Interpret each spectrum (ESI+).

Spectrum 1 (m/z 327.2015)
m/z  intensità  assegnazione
70.065  5
87.044  4
89.060  100  C4H9O2+ from *CCOCCO
90.063  4
99.044  17  C5H7O2+
101.060  5  C5H9O2+
116.071  4
133.086  55  C6H13O3+ from *CCOCCOCCO
134.090  4
155.082  5
177.112  7  C8H17O4+ from *CCOCCOCCOCCO
207.113  4
208.117  6
210.113  5
310.107  6
-> [M+H]+ of C14H30O8: heptaethylene glycol, OCCOCCOCCOCCOCCOCCOCCO. Confidence 0.96. Observed at 2.3 min.
Possible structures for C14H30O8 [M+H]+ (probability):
  heptaethylene glycol, OCCOCCOCCOCCOCCOCCOCCO, p=0.96
  something else, p=0.04

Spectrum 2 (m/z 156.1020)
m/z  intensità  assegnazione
55.055  7  C4H7+ (C4H7NO2 lost)
67.055  9  C5H7+ (C3H7NO2 lost)
69.070  51  C5H9+ (C3H5NO2 lost)
71.049  19  C4H7O+ (C4H7NO lost)
93.070  14  C7H9+ (CH5NO2 lost)
95.086  30  C7H11+ (CH3NO2 lost)
97.065  50  C6H9O+ (C2H5NO lost)
106.992  10
110.060  8  C6H8NO+ (C2H6O lost)
110.097  11  C7H12N+ (CH2O2 lost)
111.055  14
111.081  44  C7H11O+ (CH3NO lost)
121.101  9
125.003  17
126.092  12  C7H12NO+ (CH2O lost)
138.092  17  C8H12NO+ (H2O lost)
139.076  24  C8H11O2+ (NH3 lost)
156.102  100  C8H14NO2+ precursor
-> Composition C8H14NO2+; not identified further. Confidence 1.00. Observed at 2.3 min.

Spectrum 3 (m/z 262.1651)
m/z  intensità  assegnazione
81.070  49  C6H9+ (C6H15NO5 lost)
101.060  30  C5H9O2+ (C7H15NO3 lost)
116.071  21
123.081  17  C8H11O+ (C4H13NO4 lost)
129.055  16  C6H9O3+ (C6H15NO2 lost)
141.091  23  C8H13O2+ (C4H11NO3 lost)
149.096  16  C10H13O+ (C2H11NO4 lost)
163.112  23  C11H15O+ (CH9NO4 lost)
167.107  53  C10H15O2+ (C2H9NO3 lost)
179.107  32  C11H15O2+ (CH9NO3 lost)
181.123  14  C11H17O2+ (CH7NO3 lost)
183.138  25  C11H19O2+ (CH5NO3 lost)
191.107  42  C12H15O2+ (H9NO3 lost)
197.118  43  C11H17O3+ (CH7NO2 lost)
201.149  23  C11H21O3+ (CH3NO2 lost)
209.118  100  C12H17O3+ (2 H2O + NH3 lost)
227.128  44  C12H19O4+ (H2O + NH3 lost)
245.139  73  C12H21O5+ (NH3 lost)
-> Composition C12H24NO5+; not identified further. Confidence 1.00. Observed at 2.3 min.

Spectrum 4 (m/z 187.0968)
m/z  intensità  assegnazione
79.054  9  C6H7+ (C3H8O4 lost)
81.070  15  C6H9+ (C3H6O4 lost)
95.086  34  C7H11+ (C2H4O4 lost)
97.065  5  C6H9O+ (C3H6O3 lost)
105.070  11  C8H9+ (CH6O4 lost)
110.060  6
110.097  27
123.081  100  C8H11O+ (CH2O2 + H2O lost)
124.084  9
138.092  65
140.107  9
141.091  11  C8H13O2+ (CH2O2 lost)
151.075  39  C9H11O2+ (2 H2O lost)
152.079  4
156.102  28
169.086  16  C9H13O3+ (H2O lost)
170.118  34
187.097  7  C9H15O4+ precursor
-> Ion C9H15O4+, likely [M+H]+ of C9H14O4; structure open. Confidence 0.93. Observed at 2.3 min.

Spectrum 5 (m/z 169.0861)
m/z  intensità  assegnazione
67.055  7  C5H7+ (C4H6O3 lost)
79.054  15  C6H7+ (C3H6O3 lost)
81.070  16  C6H9+ (C3H4O3 lost)
85.065  6  C5H9O+ (C4H4O2 lost)
95.086  69  C7H11+ (C2H2O3 lost)
97.065  14  C6H9O+ (C3H4O2 lost)
105.070  13  C8H9+ (CH2O2 + H2O lost)
109.065  7  C7H9O+ (C2H4O2 lost)
110.060  16
110.097  16
123.081  100  C8H11O+ (CH2O2 lost)
124.084  9
125.060  15  C7H9O2+ (C2H4O lost)
127.112  6
138.092  39
140.107  14
151.076  23  C9H11O2+ (H2O lost)
169.086  25  C9H13O3+ precursor
-> Composition C9H13O3+; not identified further. Confidence 1.00. Observed at 2.3 min.

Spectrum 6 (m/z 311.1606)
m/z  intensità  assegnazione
55.055  4  C4H7+
59.050  1  C3H7O+
83.049  1  C5H7O+
101.060  5  C5H9O2+
111.055  1  C5H7N2O+
112.039  2  C5H6NO2+ (C10H17NO3 lost)
149.071  1  C8H9N2O+ (C7H14O4 lost)
175.087  1  C10H11N2O+ (C5H12O4 lost)
193.098  12  C10H13N2O2+ (C5H10O3 lost)
194.101  1
211.076  1  C14H11O2+ (CH12N2O3 lost)
211.108  12  C10H15N2O3+ (C5H8O2 lost)
212.112  1
293.150  5  C15H21N2O4+ (H2O lost)
294.154  1
311.160  100  C15H23N2O5+ precursor
-> Tentative composition C15H23N2O5+. Confidence 0.68. Observed at 2.3 min.
Possible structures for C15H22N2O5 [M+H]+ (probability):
  5-[[3-(4-carboxybutoxy)-2-pyridinyl]amino]pentanoic acid, O=C(O)CCCCNc1ncccc1OCCCCC(=O)O, p=0.31
  O=C(O)CCCCN(CCCCC(=O)O)c1ncccc1O (in silico), p=0.03
  something else, p=0.66

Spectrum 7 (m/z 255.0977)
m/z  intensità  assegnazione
55.055  6  C4H7+
89.060  6  C4H9O2+ (C7H6N2O3 lost)
99.044  11  C5H7O2+ (C6H8N2O3 lost)
100.076  9  C5H10NO+ (C6H5NO4 lost)
101.060  17  C5H9O2+ (C6H6N2O3 lost)
109.065  6  C7H9O+ (C4H6N2O4 lost)
127.050  16  C5H7N2O2+ (C6H8O3 lost)
138.019  12  C6H4NO3+ (C5H11NO2 lost)
192.102  6
194.081  9  C10H12NO3+ (CH3NO2 lost)
210.059  29
219.076  7  C11H11N2O3+ (2 H2O lost)
220.060  6  C11H10NO4+ (H2O + NH3 lost)
237.087  33  C11H13N2O4+ (H2O lost)
237.161  6
238.071  100  C11H12NO5+ (NH3 lost)
238.107  8
239.074  12
-> Composition C11H15N2O5+; not identified further. Confidence 1.00. Observed at 2.3 min.

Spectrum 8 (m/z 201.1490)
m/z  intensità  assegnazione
55.055  10  C4H7+ (C7H14O3 lost)
71.049  57  C4H7O+ (C7H14O2 lost)
73.065  47  C4H9O+ (C7H12O2 lost)
81.070  21  C6H9+ (C5H12O3 lost)
85.065  12  C5H9O+ (C6H12O2 lost)
93.070  35  C7H9+ (C4H12O3 lost)
95.086  56  C7H11+ (C4H10O3 lost)
97.065  100  C6H9O+ (C5H12O2 lost)
99.044  20  C5H7O2+ (C6H14O lost)
99.081  71  C6H11O+ (C5H10O2 lost)
105.070  11  C8H9+ (C3H12O3 lost)
111.081  13  C7H11O+ (C4H10O2 lost)
137.133  18  C10H17+ (CH2O2 + H2O lost)
147.117  14  C11H15+ (3 H2O lost)
153.128  15  C10H17O+ (CH4O2 lost)
165.128  17  C11H17O+ (2 H2O lost)
183.102  11
183.138  53  C11H19O2+ (H2O lost)
-> Composition C11H21O3+; not identified further. Confidence 1.00. Observed at 2.3 min.

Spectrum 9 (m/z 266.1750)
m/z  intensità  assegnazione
55.055  3  C4H7+
99.044  5  C5H7O2+ (C10H17NO lost)
100.076  7  C5H10NO+ (C10H14O2 lost)
101.060  10  C5H9O2+ (C10H15NO lost)
121.101  3  C9H13+ (C6H11NO3 lost)
123.081  3  C8H11O+ (C7H13NO2 lost)
149.096  5  C10H13O+ (C5H11NO2 lost)
160.108  4
166.123  15  C10H16NO+ (C5H8O2 lost)
167.107  4  C10H15O2+ (C5H9NO lost)
178.086  4  C10H12NO2+ (C5H12O lost)
191.107  4  C12H15O2+ (C3H9NO lost)
204.139  6  C13H18NO+ (C2H6O2 lost)
209.118  12  C12H17O3+ (C3H7N lost)
219.113  3
248.092  3
249.148  6  C15H21O3+ (NH3 lost)
266.175  100  C15H24NO3+ precursor
-> Composition C15H24NO3+; not identified further. Confidence 0.99. Observed at 2.3 min.

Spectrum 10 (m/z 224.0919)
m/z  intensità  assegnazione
55.055  51  C4H7+ (C7H7NO4 lost)
59.050  8  C3H7O+ (C8H7NO3 lost)
83.049  17  C5H7O+ (C6H7NO3 lost)
95.086  16  C7H11+ (C4H3NO4 lost)
101.060  80  C5H9O2+ (C6H5NO2 lost)
122.060  46  C7H8NO+ (C4H6O3 lost)
123.081  9  C8H11O+ (C3H3NO3 lost)
124.040  79  C6H6NO2+ (C5H8O2 lost)
149.096  8  C10H13O+ (CHNO3 lost)
150.092  6  C9H12NO+ (C2H2O3 lost)
162.091  8  C10H12NO+ (CH2O3 lost)
164.071  67  C9H10NO2+ (C2H4O2 lost)
180.102  20  C10H14NO2+ (CO2 lost)
182.082  78  C9H12NO3+ (C2H2O lost)
183.085  8
194.082  8  C10H12NO3+ (CH2O lost)
206.081  8  C11H12NO3+ (H2O lost)
224.092  100  C11H14NO4+ precursor
-> Composition C11H14NO4+; not identified further. Confidence 0.99. Observed at 2.4 min.

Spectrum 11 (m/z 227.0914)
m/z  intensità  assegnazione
55.018  6  C3H3O+ (C8H12O4 lost)
73.029  44  C3H5O2+ (C8H10O3 lost)
95.049  5  C6H7O+ (C5H8O4 lost)
123.044  13  C7H7O2+ (C4H8O3 lost)
140.047  52  C7H8O3+•
141.050  3
155.070  100  C8H11O3+ (C3H4O2 lost)
156.074  10
167.071  3
181.050  93  C9H9O4+ (C2H6O lost)
181.086  4  C10H13O3+ (CH2O2 lost)
182.053  9
209.081  28  C11H13O4+ (H2O lost)
210.084  4
227.092  23  C11H15O5+ precursor
-> Ion C11H15O5+, likely [M+H]+ of C11H14O5; structure open. Class: Organooxygen compounds. Confidence 1.00. Observed at 2.4 min.
Possible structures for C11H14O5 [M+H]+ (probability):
  COc1cc(C(=O)CCO)cc(OC)c1O, p=0.44
  COc1cc(C(=O)CCO)cc(CO)c1O, p=0.03
  something else, p=0.53

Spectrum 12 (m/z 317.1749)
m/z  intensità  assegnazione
143.086  32  C11H11+ (C8H14O4 lost)
155.086  24  C12H11+ (C7H14O4 lost)
157.101  23  C12H13+ (C7H12O4 lost)
169.101  100  C13H13+ (C6H12O4 lost)
171.117  62  C13H15+ (C6H10O4 lost)
173.096  34  C12H13O+ (C7H12O3 lost)
185.133  44  C14H17+ (C5H8O4 lost)
195.117  71  C15H15+ (C4H10O4 lost)
197.133  57  C15H17+ (C4H8O4 lost)
211.148  43  C16H19+ (C3H6O4 lost)
213.128  44  C15H17O+ (C4H8O3 lost)
221.133  72  C17H17+ (C2H8O4 lost)
229.159  69  C16H21O+ (C3H4O3 lost)
239.143  69  C17H19O+ (C2H6O3 lost)
257.154  37  C17H21O2+ (C2H4O2 lost)
263.143  37  C19H19O+ (3 H2O lost)
281.154  42  C19H21O2+ (2 H2O lost)
299.164  48  C19H23O3+ (H2O lost)
-> Composition C19H25O4+; not identified further. Confidence 1.00. Observed at 2.4 min.

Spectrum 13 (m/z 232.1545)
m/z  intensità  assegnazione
95.086  11  C7H11+ (C4H11NO4 lost)
99.044  10  C5H7O2+ (C6H15NO2 lost)
101.060  15  C5H9O2+ (C6H13NO2 lost)
107.086  23  C8H11+ (C3H11NO4 lost)
119.086  17  C9H11+ (C2H11NO4 lost)
129.055  10  C6H9O3+ (C5H13NO lost)
133.102  21  C10H13+ (CH9NO4 lost)
137.096  34  C9H13O+ (C2H9NO3 lost)
139.076  13  C8H11O2+ (C3H11NO2 lost)
151.112  51  C10H15O+ (CH7NO3 lost)
153.091  11  C9H13O2+ (C2H9NO2 lost)
155.107  12  C9H15O2+ (C2H7NO2 lost)
161.096  16  C11H13O+ (H9NO3 lost)
179.107  97  C11H15O2+ (2 H2O + NH3 lost)
180.110  10
197.118  100  C11H17O3+ (H2O + NH3 lost)
214.090  16
215.128  35  C11H19O4+ (NH3 lost)
-> Ion C11H22NO4+, likely [M+NH4]+ of C11H18O4; structure open. Confidence 0.96. Observed at 2.5 min.

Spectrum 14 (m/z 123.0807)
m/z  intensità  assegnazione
55.018  3  C3H3O+ (C5H8 lost)
55.055  3  C4H7+ (C4H4O lost)
67.055  32  C5H7+ (C3H4O lost)
79.018  7  C5H3O+ (C3H8 lost)
79.054  43  C6H7+ (C2H4O lost)
80.050  4
81.070  21  C6H9+ (C2H2O lost)
91.892  4
93.070  3  C7H9+ (CH2O lost)
95.049  17  C6H7O+ (C2H4 lost)
95.086  42  C7H11+ (CO lost)
96.044  10
96.089  3
100.024  4
105.070  17  C8H9+ (H2O lost)
107.060  4
112.039  6
123.081  100  C8H11O+ precursor
-> Composition C8H11O+; not identified further. Confidence 1.00. Observed at 2.5 min.

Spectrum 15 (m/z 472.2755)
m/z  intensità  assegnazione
69.034  23  C4H5O+
83.049  12  C5H7O+
87.044  54  C4H7O2+
89.060  100  C4H9O2+
99.044  40  C5H7O2+
111.044  31  C6H7O2+
125.060  10  C7H9O2+
131.071  8  C6H11O3+
133.086  52  C6H13O3+
151.097  9  C6H15O4+
155.070  23  C8H11O3+
173.081  6  C8H13O4+
175.097  7  C8H15O4+
177.112  6  C8H17O4+
195.123  6  C8H19O5+
243.123  6  C12H19O5+
305.160  6
455.249  18  C20H39O11+ (NH3 lost)
-> Ion C20H42NO11+, likely [M+NH4]+ of C20H38O11; structure open. Confidence 0.97. Observed at 2.5 min.
Possible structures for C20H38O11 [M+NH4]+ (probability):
  OCCOCCOCCOCCOC1COC2C(OCCOCCOCCO)COC12 (in silico), p=0.12
  OCCOCCOCCOCCOC=COC=COCCOCCOCCOCCO (in silico), p=0.03
  something else, p=0.85

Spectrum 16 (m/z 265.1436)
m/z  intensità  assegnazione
95.049  14  C6H7O+ (C9H14O3 lost)
105.070  14  C8H9+ (C7H12O4 lost)
111.044  43  C6H7O2+ (C9H14O2 lost)
119.086  16  C9H11+ (C6H10O4 lost)
131.086  11  C10H11+ (C5H10O4 lost)
133.065  12  C9H9O+ (C6H12O3 lost)
145.101  15  C11H13+ (C4H8O4 lost)
147.081  25  C10H11O+ (C5H10O3 lost)
155.107  10  C9H15O2+ (C6H6O2 lost)
159.081  17  C11H11O+ (C4H10O3 lost)
159.117  18  C12H15+ (C3H6O4 lost)
175.076  32  C11H11O2+ (C4H10O2 lost)
187.112  17  C13H15O+ (C2H6O3 lost)
189.091  13  C12H13O2+ (C3H8O2 lost)
193.086  52  C11H13O3+ (C4H8O lost)
211.112  10  C15H15O+ (3 H2O lost)
247.133  13  C15H19O3+ (H2O lost)
265.144  100  C15H21O4+ precursor
-> Composition C15H21O4+; not identified further. Confidence 1.00. Observed at 2.5 min.

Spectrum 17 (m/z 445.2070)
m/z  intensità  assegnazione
89.060  9
95.049  6  C6H7O+
111.044  18  C6H7O2+
119.086  6  C9H11+
145.101  6  C11H13+
147.081  6  C10H11O+
159.081  6  C11H11O+
159.117  6  C12H15+
175.076  10  C11H11O2+
187.112  9  C13H15O+
193.086  22  C11H13O3+
199.112  9  C14H15O+
211.112  6  C15H15O+
217.122  8  C14H17O2+
229.122  7  C15H17O2+
247.133  23  C15H19O3+ (C6H14O7 lost)
265.144  100  C15H21O4+ (C6H12O6 lost)
266.147  18
-> [M+H]+ of C21H32O10; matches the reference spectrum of CC(C=CC1(O)C2(C)COC1(C)CC(OC1OC(CO)C(O)C(O)C1O)C2)=CC(=O)O. Stereochemistry is not determined. Observed at 2.5 min.

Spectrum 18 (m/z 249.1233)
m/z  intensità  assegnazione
55.055  5  C4H7+ (C9H10N2O3 lost)
82.065  4  C5H8N+ (C8H9NO3 lost)
83.086  3  C6H11+ (C7H6N2O3 lost)
101.060  7  C5H9O2+ (C8H8N2O lost)
107.049  18  C7H7O+ (C6H10N2O2 lost)
121.029  3  C7H5O2+ (C6H12N2O lost)
125.071  5  C6H9N2O+ (C7H8O2 lost)
148.112  3  C10H14N+ (C3H3NO3 lost)
149.071  12  C8H9N2O+ (C5H8O2 lost)
149.097  3  C10H13O+ (C3H4N2O2 lost)
150.055  8  C8H8NO2+ (C5H9NO lost)
167.053  3
190.074  4  C10H10N2O2+•
213.112  6
231.113  4  C13H15N2O2+ (H2O lost)
232.108  6
237.087  5
249.124  100  C13H17N2O3+ precursor
-> Tentative composition C13H17N2O3+. Confidence 0.84. Observed at 2.5 min.

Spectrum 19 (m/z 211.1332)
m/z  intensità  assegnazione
83.086  23  C6H11+ (C6H8O3 lost)
93.070  19  C7H9+ (C5H10O3 lost)
95.049  14  C6H7O+ (C6H12O2 lost)
95.086  16  C7H11+ (C5H8O3 lost)
99.044  50  C5H7O2+ (C7H12O lost)
105.034  17  C7H5O+ (C5H14O2 lost)
107.086  17  C8H11+ (C4H8O3 lost)
109.065  39  C7H9O+ (C5H10O2 lost)
133.101  19  C10H13+ (C2H6O3 lost)
135.081  25  C9H11O+ (C3H8O2 lost)
149.060  32  C9H9O2+ (C3H10O lost)
151.112  14  C10H15O+ (C2H4O2 lost)
153.091  100  C9H13O2+ (C3H6O lost)
155.086  20
169.101  14
177.091  16  C11H13O2+ (CH6O lost)
193.123  19  C12H17O2+ (H2O lost)
194.118  20
-> Composition C12H19O3+; not identified further. Confidence 1.00. Observed at 2.5 min.

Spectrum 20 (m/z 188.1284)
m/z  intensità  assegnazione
69.070  3
82.065  4
83.086  5  C6H11+ (C3H7NO3 lost)
93.070  4
95.086  8  C7H11+ (C2H7NO3 lost)
96.044  5  C5H6NO+ (C4H12O2 lost)
96.081  4  C6H10N+ (C3H8O3 lost)
107.086  4  C8H11+ (CH7NO3 lost)
110.060  9  C6H8NO+ (C3H10O2 lost)
110.097  41  C7H12N+ (C2H6O3 lost)
125.096  6  C8H13O+ (CH5NO2 lost)
138.092  100  C8H12NO+ (CH6O2 lost)
139.095  9
140.107  12  C8H14NO+ (CH4O2 lost)
156.102  39  C8H14NO2+ (CH4O lost)
157.105  4
170.118  62  C9H16NO2+ (H2O lost)
171.121  7
-> Ion C9H18NO3+, likely [M+H]+ of C9H17NO3; structure open. Confidence 0.99. Observed at 2.5 min.

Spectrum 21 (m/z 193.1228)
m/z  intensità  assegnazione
58.066  19
91.054  16  C7H7+ (C5H10O2 lost)
93.070  17  C7H9+ (C5H8O2 lost)
105.070  53  C8H9+ (C4H8O2 lost)
107.086  34  C8H11+ (C4H6O2 lost)
119.086  36  C9H11+ (C3H6O2 lost)
131.086  16  C10H11+ (C2H6O2 lost)
133.065  16  C9H9O+ (C3H8O lost)
133.102  100  C10H13+ (C2H4O2 lost)
135.044  60  C8H7O2+ (C4H10 lost)
135.081  22  C9H11O+ (C3H6O lost)
135.117  53  C10H15+ (C2H2O2 lost)
147.081  21  C10H11O+ (C2H6O lost)
147.117  98  C11H15+ (CH2O2 lost)
157.101  23  C12H13+ (2 H2O lost)
175.112  32  C12H15O+ (H2O lost)
176.071  34
193.123  28  C12H17O2+ precursor
-> Composition C12H17O2+; not identified further. Confidence 1.00. Observed at 2.6 min.

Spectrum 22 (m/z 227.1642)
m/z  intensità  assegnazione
71.049  27  C4H7O+ (C9H16O2 lost)
85.065  13  C5H9O+ (C8H14O2 lost)
99.044  20  C5H7O2+ (C8H16O lost)
107.086  11  C8H11+ (C5H12O3 lost)
109.101  41  C8H13+ (C5H10O3 lost)
119.086  15  C9H11+ (C4H12O3 lost)
121.101  38  C9H13+ (C4H10O3 lost)
123.081  100  C8H11O+ (C5H12O2 lost)
127.112  27  C8H15O+ (C5H8O2 lost)
133.101  39  C10H13+ (C3H10O3 lost)
135.081  13
141.091  12  C8H13O2+ (C5H10O lost)
149.133  11  C11H17+ (C2H6O3 lost)
151.112  48  C10H15O+ (C3H8O2 lost)
169.086  12
173.133  19  C13H17+ (3 H2O lost)
191.143  22  C13H19O+ (2 H2O lost)
209.154  49  C13H21O2+ (H2O lost)
-> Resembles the [M+H]+ spectrum of 7-methylidene-10-oxo-4-propan-2-ylundec-5-enoic acid (C=C(C=CC(CCC(=O)O)C(C)C)CCC(C)=O, m/z 253.1798); the precursor differs by -C2H2. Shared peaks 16, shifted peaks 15. That gives C13H22O3 ([M+H]+). The formula is firmer than the structure. Observed at 2.6 min.

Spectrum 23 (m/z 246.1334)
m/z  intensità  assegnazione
86.097  9
99.044  7  C5H7O2+ (C6H13NO3 lost)
121.101  15  C9H13+ (C2H7NO5 lost)
123.081  17  C8H11O+ (C3H9NO4 lost)
133.102  7  C10H13+ (CH7NO5 lost)
141.091  9  C8H13O2+ (C3H7NO3 lost)
151.112  10  C10H15O+ (CH5NO4 lost)
165.091  10  C10H13O2+ (CH7NO3 lost)
169.086  100  C9H13O3+ (C2H7NO2 lost)
170.089  10
183.102  48  C10H15O3+ (CH5NO2 lost)
193.086  9  C11H13O3+ (2 H2O + NH3 lost)
193.123  8
197.071  6
209.154  6
211.097  20  C11H15O4+ (H2O + NH3 lost)
229.107  53  C11H17O5+ (NH3 lost)
230.111  6
-> Composition C11H20NO5+; not identified further. Confidence 1.00. Observed at 2.6 min.

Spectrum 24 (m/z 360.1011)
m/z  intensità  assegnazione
86.097  5
135.068  5
149.071  100  C8H9N2O+ from *c1nc2cc(OC)ccc2[nH]1
150.055  8  C8H8NO2+
150.074  8
161.071  3  C9H9N2O+ (C8H9NO3S lost)
163.063  4
168.066  4
180.035  8
180.066  7  C9H10NO3+ from *Cc1ncc(C(=O)O)c(OC)c1C
181.074  8
198.076  3
212.038  47  C9H10NO3S+ from *SCc1ncc(C(=O)O)c(OC)c1C
213.041  4
326.113  3  C17H16N3O4+ (H2S lost)
327.121  22  C17H17N3O4+•
328.125  4
360.101  86  C17H18N3O4S+ precursor
-> Neutral formula C17H17N3O4S ([M+H]+); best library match Omeprazole sulfide 5-carboxylic acid, SMILES c1cc(OC)cc2nc(SCc3ncc(C(=O)O)c(OC)c3C)[nH]c12. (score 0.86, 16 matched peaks). Observed at 2.6 min.

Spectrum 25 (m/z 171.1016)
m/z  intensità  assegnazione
55.055  11  C4H7+ (C5H8O3 lost)
69.070  8  C5H9+ (C4H6O3 lost)
71.049  30  C4H7O+ (C5H8O2 lost)
81.070  11  C6H9+ (C3H6O3 lost)
83.086  10  C6H11+ (C3H4O3 lost)
85.065  10  C5H9O+ (C4H6O2 lost)
93.070  11  C7H9+ (C2H6O3 lost)
97.101  15  C7H13+ (C2H2O3 lost)
100.112  19
107.086  43  C8H11+ (CH2O2 + H2O lost)
109.101  9  C8H13+ (CH2O3 lost)
111.044  10  C6H7O2+ (C3H8O lost)
111.081  18  C7H11O+ (C2H4O2 lost)
125.096  66  C8H13O+ (CH2O2 lost)
143.107  100  C8H15O2+ (CO lost)
144.110  10
153.091  24  C9H13O2+ (H2O lost)
171.102  14  C9H15O3+ precursor
-> Composition C9H15O3+; not identified further. Confidence 1.00. Observed at 2.7 min.

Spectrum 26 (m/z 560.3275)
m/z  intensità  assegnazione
69.034  14  C4H5O+
73.029  5  C3H5O2+
83.049  9  C5H7O+
87.044  40  C4H7O2+
89.060  100  C4H9O2+
90.063  4
95.049  4
99.044  34  C5H7O2+
111.044  19  C6H7O2+
125.060  9  C7H9O2+
129.055  4
131.071  6  C6H11O3+
133.086  48  C6H13O3+
137.060  4
155.070  17  C8H11O3+
173.081  6  C8H13O4+
177.112  9  C8H17O4+
195.123  3
-> Ion C24H50NO13+, likely [M+NH4]+ of C24H46O13; structure open. Confidence 0.98. Observed at 2.7 min.

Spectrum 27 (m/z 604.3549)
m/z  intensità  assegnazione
69.034  11  C4H5O+
73.029  7  C3H5O2+
83.049  8  C5H7O+
87.044  26  C4H7O2+
89.060  100  C4H9O2+
90.063  4
95.049  5  C6H7O+
99.044  30  C5H7O2+
111.044  16  C6H7O2+
125.060  4
129.055  8  C6H9O3+
131.071  3
133.086  57  C6H13O3+
134.089  4
155.070  17  C8H11O3+
173.081  9  C8H13O4+
177.112  9  C8H17O4+
217.107  5  C10H17O5+
-> Ion C26H54NO14+, likely [M+NH4]+ of C26H50O14; structure open. Confidence 0.94. Observed at 2.7 min.

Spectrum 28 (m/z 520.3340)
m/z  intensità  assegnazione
87.044  9  C4H7O2+
89.060  100  C4H9O2+ from *CCOCCO
90.063  4
133.086  59  C6H13O3+ from *CCOCCOCCO
134.089  4
177.112  12  C8H17O4+ from *CCOCCOCCOCCO
-> [M+NH4]+ of undecaethylene glycol (C22H46O12); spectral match. OCCOCCOCCOCCOCCOCCOCCOCCOCCOCCOCCO. Observed at 2.7 min.

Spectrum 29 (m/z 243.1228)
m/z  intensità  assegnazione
91.054  5  C7H7+ (C5H12O5 lost)
107.086  5  C8H11+ (C4H8O5 lost)
117.070  5  C9H9+ (C3H10O5 lost)
119.086  70  C9H11+ (C3H8O5 lost)
120.089  6
125.060  5  C7H9O2+ (C5H10O3 lost)
133.101  16  C10H13+ (C2H6O5 lost)
137.096  19  C9H13O+ (C3H6O4 lost)
147.081  8  C10H11O+ (C2H8O4 lost)
149.096  6  C10H13O+ (C2H6O4 lost)
161.096  34  C11H13O+ (CH6O4 lost)
165.091  58  C10H13O2+ (C2H6O3 lost)
166.095  6
179.107  100  C11H15O2+ (CH2O2 + H2O lost)
180.110  13
189.091  16  C12H13O2+ (3 H2O lost)
207.102  20  C12H15O3+ (2 H2O lost)
225.112  14  C12H17O4+ (H2O lost)
-> Ion C12H19O5+, likely [M+H]+ of C12H18O5; structure open. Confidence 0.87. Observed at 2.7 min.

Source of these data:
Species: Homo sapiens
Acquired on: Q Exactive
Study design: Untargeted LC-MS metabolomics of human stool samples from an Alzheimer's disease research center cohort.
Material: stool
Data set: U19 Stanford ADRC Samples
